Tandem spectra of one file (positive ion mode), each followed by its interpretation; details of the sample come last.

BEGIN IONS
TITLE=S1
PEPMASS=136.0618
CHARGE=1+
67.0298 1 C3H3N2+ (C2H3N3 lost)
82.0406 1 C3H4N3+ (C2H2N2 lost)
91.0548 2
92.0248 1 C4H2N3+ (CH4N2 lost)
94.0405 5 C4H4N3+ (CH2N2 lost)
109.0513 1 C4H5N4+ (HCN lost)
110.0353 2
112.0508 1
119.0355 17 C5H3N4+ (NH3 lost)
136.0619 100 C5H6N5+ (precursor)
END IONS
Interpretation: Neutral formula C5H5N5 ([M+H]+); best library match Adenine, SMILES Nc1ncnc2[nH]cnc12. (Organoheterocyclic compounds > Imidazopyrimidines). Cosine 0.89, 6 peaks. Observed at 1.0 min. CE 55.

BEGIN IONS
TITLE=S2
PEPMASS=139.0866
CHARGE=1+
69.0455 11 C3H5N2+ (C4H6O lost)
93.0452 11 C5H5N2+ (C2H6O lost)
95.0609 9 C5H7N2+ (C2H4O lost)
96.0687 11
108.0686 12 C6H8N2+•
109.0764 51 C6H9N2+ (CH2O lost)
111.0557 10 C5H7N2O+ (C2H4 lost)
121.0399 19
121.0763 100 C7H9N2+ (H2O lost)
139.0867 50 C7H11N2O+ (precursor)
END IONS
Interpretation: Likely formula C7H10N2O ([M+H]+, ion C7H11N2O+). Confidence 0.88. Observed at 1.2 min. CE 55.
Candidates for C7H10N2O [M+H]+, with the chance of each: 2-(3-methylpyrazin-2-yl)ethanol, Cc1nccnc1CCO 0.15; 2-(6-methylpyrazin-2-yl)ethanol, Cc1cncc(CCO)n1 0.15; 2-(5-methylpyrazin-2-yl)ethanol, Cc1cnc(CCO)cn1 0.05; 3-(2-methyl-1H-imidazol-5-yl)prop-2-en-1-ol, Cc1ncc(C=CCO)[nH]1 0.03; other 0.62

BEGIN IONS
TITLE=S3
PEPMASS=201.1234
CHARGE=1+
60.0452 46 C2H6NO+ (C7H11NO2 lost)
70.0659 18 C4H8N+ (C5H9NO3 lost)
72.0815 15 C4H10N+ (C5H7NO3 lost)
84.0814 16 C5H10N+ (C4H7NO3 lost)
85.0403 12 C3H5N2O+ (C6H12O2 lost)
86.0971 100 C5H12N+ (C4H5NO3 lost)
102.0918 21 C5H12NO+ (C4H5NO2 lost)
128.1071 16 C7H14NO+ (C2H3NO2 lost)
145.0498 15
159.9982 12
END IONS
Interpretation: Ion formula C9H17N2O3+; adduct and structure open. Confidence 1.00. Observed at 1.1 min. CE 55.

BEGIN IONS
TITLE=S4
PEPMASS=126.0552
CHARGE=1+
80.0501 5 C5H6N+ (CH2O2 lost)
82.0568 3
83.0602 4
84.9604 3
96.0449 2 C5H6NO+ (CH2O lost)
97.0483 2
108.0449 8 C6H6NO+ (H2O lost)
109.0400 2
110.0241 3 C5H4NO2+ (CH4 lost)
126.0552 100 C6H8NO2+ (precursor)
END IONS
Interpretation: Likely formula C6H7NO2 ([M+H]+, ion C6H8NO2+). Confidence 0.97. Observed at 1.0 min. CE 55.

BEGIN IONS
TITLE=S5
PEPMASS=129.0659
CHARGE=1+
55.0187 21 C3H3O+ (C2H6N2O lost)
56.0503 34 C3H6N+ (C2H3NO2 lost)
70.0658 11 C4H8N+ (CHNO2 lost)
72.0451 35 C3H6NO+ (C2H3NO lost)
84.0450 100 C4H6NO+ (CH3NO lost)
84.0814 21
97.0081 41
101.0715 14 C4H9N2O+ (CO lost)
112.0761 13
129.0659 26 C5H9N2O2+ (precursor)
END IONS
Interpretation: Ion formula C5H9N2O2+; adduct and structure open. Confidence 1.00. Observed at 1.1 min. CE 55.

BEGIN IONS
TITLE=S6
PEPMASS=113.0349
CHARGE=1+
70.0295 71 C3H4NO+ (HNCO lost)
72.9379 6
90.9482 3
95.0245 7 C4H3N2O+ (H2O lost)
95.0609 2
96.0085 51 C4H2NO2+ (NH3 lost)
113.0349 100 C4H5N2O2+ (precursor)
END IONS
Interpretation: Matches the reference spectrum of Uracil. Formula C4H4N2O2, ion [M+H]+, structure O=c1cc[nH]c(=O)[nH]1. Class: Diazines. Observed at 1.2 min. CE 55.

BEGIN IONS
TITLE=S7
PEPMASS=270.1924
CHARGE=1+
70.0658 11 C4H8N+
86.0971 18 C5H12N+ (C7H12N4O2 lost)
98.0606 57 C5H8NO+ (C7H16N4O lost)
113.1077 10 C6H13N2+ (C6H11N3O2 lost)
136.0619 45 C5H6N5+ (C7H18O2 lost)
138.1279 15 C9H16N+ (C3H8N4O2 lost)
141.1024 14 C7H13N2O+ (C5H11N3O lost)
166.1228 19 C10H16NO+ (C2H8N4O lost)
183.1494 100 C10H19N2O+ (C2H5N3O lost)
211.1443 94 C11H19N2O2+ (CH5N3 lost)
END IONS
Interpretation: Likely formula C12H23N5O2 ([M+H]+, ion C12H24N5O2+). Likely class: Carboxylic acids and derivatives. Confidence 0.97. Observed at 1.1 min. CE 55.
Candidates for C12H23N5O2 [M+H]+, with the chance of each: cyclo(L-Leu-Arg), CC(C)CC1NC(=O)C(CCCNC(=N)N)NC1=O 0.44; CCC(C)C1NC(=O)C(CCCNC(=N)N)NC1=O (in silico) 0.07; other 0.49

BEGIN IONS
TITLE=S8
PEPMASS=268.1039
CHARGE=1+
136.0619 100 C5H6N5+ protonated adenine
137.0653 4
END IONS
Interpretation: C10H13N5O4, seen as [M+H]+; assigned to Adenosine, Nc1ncnc2c1ncn2C1OC(CO)C(O)C1O. Likely class: Purine nucleosides. Confidence 0.92. Observed at 1.2 min. CE 55.
Candidates for C10H13N5O4 [M+H]+, with the chance of each: Adenosine, Nc1ncnc2c1ncn2C1OC(CO)C(O)C1O 0.92; other 0.08

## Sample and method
Species: Bacteroides thetaiotaomicron
Mass spectrometer: Thermo Q-Exactive HF
Method: Fmoc-derivatization-LC-HRMS
Time: 24 h
Strain: ATCC 29148
Treatment: 13C-labelled inulin tracer
Material: microbial cells
Project: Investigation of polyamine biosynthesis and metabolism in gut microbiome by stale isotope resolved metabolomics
